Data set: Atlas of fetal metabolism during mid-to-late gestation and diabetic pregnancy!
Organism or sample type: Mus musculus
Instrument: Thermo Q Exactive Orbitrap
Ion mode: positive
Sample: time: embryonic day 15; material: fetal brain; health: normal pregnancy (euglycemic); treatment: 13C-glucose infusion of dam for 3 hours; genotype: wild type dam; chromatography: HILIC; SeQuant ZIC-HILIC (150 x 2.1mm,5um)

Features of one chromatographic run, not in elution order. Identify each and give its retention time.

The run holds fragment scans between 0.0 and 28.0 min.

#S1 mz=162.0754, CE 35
strong (>30%): 120.0653 [C4H10NO3+ (C2H2O lost)] 74.0604 [C3H8NO+ (C3H4O3 lost)] 102.0550 [C4H8NO2+ (C2H4O2 lost)]
medium (5-30%): 144.0649 [C6H10NO3+ (H2O lost)] 84.0447 [C4H6NO+ (C2H6O3 lost)] 116.0700 [C5H10NO2+ (CH2O2 lost)] 56.0501 [C3H6N+] 98.0603 [C5H8NO+ (CH2O2 + H2O lost)]
weak (<5%): 126.0549
Call: Ion C6H12NO4+, likely [M+H]+ of C6H11NO4; structure open. Likely class: Carboxylic acids and derivatives. Confidence 0.99. tR 3.9 min.
Possible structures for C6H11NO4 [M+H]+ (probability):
- N-acetyl-threonine, CC(=O)NC(C(=O)O)C(C)O (35%)
- not listed (65%)

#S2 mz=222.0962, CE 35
strong (>30%): 126.0549 [C6H8NO2+ (C2H8O4 lost)] 138.0548 [C7H8NO2+ (CH8O4 lost)] 144.0651 [C6H10NO3+ (C2H6O3 lost)] 86.0604 [C4H8NO+] 186.0763 [C8H12NO4+ (2 H2O lost)] 98.0604 [C5H8NO+]
Call: Ion C8H16NO6+, likely [M+H]+ of C8H15NO6; structure open. Confidence 0.95. tR 6.5 min.
Possible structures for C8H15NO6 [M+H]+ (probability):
- N-Acetyl-D-Mannosamine, CC(=O)NC(C=O)C(O)C(O)C(O)CO (25%)
- N-acetylglucosamine, CC(=O)NC1C(O)OC(CO)C(O)C1O (13%)
- CC(=O)NC1(O)COC(CO)C(O)C1O (4%)
- not listed (58%)

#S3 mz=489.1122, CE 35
strong (>30%): 264.0388 184.0728 [C5H15NO4P+]
medium (5-30%): 226.0817 [C9H12N3O4+]
weak (<5%): 280.0931 360.0667 309.1342 478.2200 481.3987 335.3407 246.0290
Call: Composition C14H27N4O11P2+; not identified further. Confidence 0.96. tR 8.6 min.

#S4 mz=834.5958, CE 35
strong (>30%): 184.0726 [C5H15NO4P+]
medium (5-30%): 86.0966 [C5H12N+] 124.9995 [C2H6O4P+]
weak (<5%): 185.0760
Call: Fragments are those of a phosphatidylcholine. Mass fits PC 40:6, C48H84NO8P, as [M+H]+. tR 1.6 min.

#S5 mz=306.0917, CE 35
strong (>30%): 148.0602 [C5H10NO4+] 130.0496 [C5H8NO3+] 88.0396 [C3H6NO2+] 131.0450 [C4H7N2O3+] 185.0554 [C7H9N2O4+] 84.0446 [C4H6NO+] 76.0398 [C2H6NO2+]
medium (5-30%): 213.0319 185.0377 102.0551 [C4H8NO2+]
Call: Ion C10H16N3O8+, likely [M+H]+ of C10H15N3O8; structure open. Likely class: Carboxylic acids and derivatives. Confidence 0.95. tR 11.2 min.
Possible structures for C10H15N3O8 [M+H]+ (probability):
- NC(=O)NC(CC(=O)O)C(=O)NC(CCC(=O)O)C(=O)O (in silico) (23%)
- not listed (77%)

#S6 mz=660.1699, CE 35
strong (>30%): 258.0600 [C10H12NO7+] 240.0496 [C10H10NO6+] 276.0703 [C10H14NO8+] 212.0547 [C9H10NO5+] 84.0447 [C4H6NO+]
medium (5-30%): 286.0545 [C11H12NO8+] 222.0391 [C10H8NO5+] 174.0395 [C6H8NO5+] 130.0495 [C5H8NO3+] 194.0441 [C9H8NO4+]
Call: Ion C22H34N3O20+, likely [2M+NH4]+ of C11H15NO10; structure open. Another ion of the same compound would help confirm this. Confidence 0.93. tR 12.5 min.

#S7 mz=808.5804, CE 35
strong (>30%): 184.0727 [C5H15NO4P+]
medium (5-30%): 86.0967 [C5H12N+] 262.0485 422.2052 556.4230 309.9889 313.1212 305.1590 149.0566 59.0417
Call: Fragments are those of a phosphatidylcholine. Mass fits PC 38:5, C46H82NO8P, as [M+H]+. tR 3.8 min.

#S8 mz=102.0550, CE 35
strong (>30%): 58.0657 [C3H8N+ (CO2 lost)] 86.0603
medium (5-30%): 57.0341 [C3H5O+ (CH3NO lost)]
weak (<5%): 75.0445 87.0446
Call: Composition C4H8NO2+; not identified further. Confidence 0.96. tR 6.8 min.

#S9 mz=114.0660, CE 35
strong (>30%): 114.0661 [C4H8N3O+ precursor]
medium (5-30%): 86.0715 [C3H8N3+ (CO lost)]
weak (<5%): 72.0447 [C3H6NO+ (CH2N2 lost)] 68.0499 104.0819
Call: Composition C4H8N3O+; not identified further. Confidence 1.00. tR 4.4 min.
Possible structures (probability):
- Creatinine, Cn1cc(O)nc1N as [M+H]+ (14%)
- Creatine, CN(CC(=O)O)C(=N)N as [M+H-H2O]+ (12%)
- not listed (74%)

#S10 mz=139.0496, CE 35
strong (>30%): 121.0395 [C6H5N2O+ (H2O lost)]
medium (5-30%): 139.0491 [C6H7N2O2+ precursor] 56.9653 122.0241 [C6H4NO2+ (NH3 lost)]
weak (<5%): 78.9185 53.9964
Call: Ion C6H7N2O2+, likely [M+H]+ of C6H6N2O2; structure open. Confidence 0.77. tR 2.8 min.
Possible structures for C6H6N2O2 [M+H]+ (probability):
- Urocanic acid, O=C(O)C=Cc1cnc[nH]1 (32%)
- Nicoxamat, O=C(NO)c1cccnc1 (11%)
- 2-aminonicotinic acid, Nc1ncccc1C(=O)O (8%)
- not listed (49%)

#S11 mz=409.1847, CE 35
strong (>30%): 188.0700 [C11H10NO2+]
medium (5-30%): 146.0597 [C9H8NO+]
weak (<5%): 205.0963 [C11H13N2O2+] 159.0908 144.0806
Call: Composition C22H25N4O4+; not identified further. Likely class: Indoles and derivatives. Confidence 0.99. tR 5.1 min.
Possible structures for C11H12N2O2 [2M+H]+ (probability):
- Tryptophan, NC(Cc1c[nH]c2ccccc12)C(=O)O (30%)
- not listed (70%)

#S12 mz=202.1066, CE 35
strong (>30%): 90.0552 [C3H8NO2+]
medium (5-30%): 115.0752 [C6H11O2+ (C3H5NO2 lost)] 140.0703 [C7H10NO2+ (C2H6O2 lost)] 74.0605 [C3H8NO+] 186.0752 [C8H12NO4+ (CH4 lost)] 186.1123 126.0545 [C6H8NO2+ (C3H8O2 lost)] 158.0800 [C7H12NO3+ (C2H4O lost)] 102.0555 [C4H8NO2+] 141.0907 [C8H13O2+ (CH3NO2 lost)]
Call: Composition C9H16NO4+; not identified further. Confidence 0.99. tR 3.2 min.

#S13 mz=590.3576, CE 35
strong (>30%): 104.0706 [C4H10NO2+]
medium (5-30%): 86.0603 [C4H8NO+] 375.1707 [C21H28O4P+] 319.1074 [C17H20O4P+]
Call: Level 4: C33H53NO6P+. tR 1.4 min.

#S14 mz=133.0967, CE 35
strong (>30%): 70.0656 [C4H8N+ (CH5NO2 lost)] 116.0703 [C5H10NO2+ (NH3 lost)] 88.0217
medium (5-30%): 115.0870 [C5H11N2O+ (H2O lost)] 78.0475 101.0322
Call: Ion C5H13N2O2+, likely [M+H]+ of C5H12N2O2; structure open. Confidence 0.95. tR 12.2 min.
Possible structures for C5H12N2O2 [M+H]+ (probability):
- Ornithine, NCCCC(N)C(=O)O (26%)
- not listed (74%)

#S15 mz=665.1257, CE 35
strong (>30%): 345.0638 344.0587 215.0150 415.4023 192.8547 170.0423 [C5H9NNaO4+] 257.9119 112.1116 [C7H14N+] 119.9291
Call: Ion C22H30N2NaO20+, likely [2M+Na]+ of C11H15NO10; structure open. Likely class: Carboxylic acids and derivatives. Another ion of the same compound would help confirm this. Confidence 0.92. tR 12.8 min.

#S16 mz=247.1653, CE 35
strong (>30%): 124.0867 [C6H10N3+]
medium (5-30%): 148.0866 [C8H10N3+ (C4H9N3 lost)]
weak (<5%): 165.1126 [C8H13N4+ (C4H6N2 lost)]
Call: Composition C12H19N6+; not identified further. Another ion of the same compound would help confirm this. Confidence 0.97. tR 1.3 min.
